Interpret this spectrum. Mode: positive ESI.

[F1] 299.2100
TALL [50-100%]: 264.1733 [C19H22N+ (loss of H2O + NH3)]	282.1838 [C19H24NO+ (loss of NH3)]	240.1378 [C16H18NO+ (loss of C3H9N)]	124.1119 [C8H14N+]	222.1266 [C16H16N+ (loss of C3H11NO)]	180.0800. MEDIUM [10-50%]: 210.1265 [C15H16N+ (loss of C4H11NO)]	174.0907 [C11H12NO+]	158.0959 [C11H12N+]	144.0802 [C10H10N+]	132.0803 [C9H10N+]	194.0953	170.0956 [C12H12N+]	211.1001	188.1061 [C12H14NO+]	208.1110	234.1264	156.0800 [C11H10N+]	195.1029	182.0950 [C13H12N+]	212.1064 [C14H14NO+ (loss of C5H13N)]	130.0648 [C9H8N+ indolylmethyl (quinolinium)]	196.1109 [C14H14N+]	107.0852 [C8H11+]	235.1333	176.1061 [C11H14NO+]	168.0801 [C12H10N+]	252.1688.
-> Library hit: Goniomitine; C19H26N2O; [M+H]+; C1Cc2c(CCO)c3ccccc3n2C2NCCCC12CC. Class: Organoheterocyclic compounds > Diazanaphthalenes.

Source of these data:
Preparation in this study: Each purified alkaloid diluted to 1 mg/mL in methanol; Agilent 1260 HPLC with 6530 ESI-Q-TOF, positive mode, Sunfire C18 column, water/methanol gradient with 0.1% formic acid, MS/MS at 30, 50 and 70 eV.
Study design: A reference library of tandem mass spectra of 172 purified monoterpene indole alkaloids was recorded on an LC-ESI-QTOF instrument. Each run is one pure compound, and the library is used for dereplication and molecular networking. There is no experimental group comparison.
Run details: method: LC-ESI-QTOF positive mode, C18, MS/MS 30/50/70 eV; extract: methanol; run type: standard; material: pure compound standard: Goniomitine
Data set: MetaboLights MTBLS142 - GNPS Collected tandem mass spectrometry data on monoterpene indole alkaloids from natural product chemistry research
Accession: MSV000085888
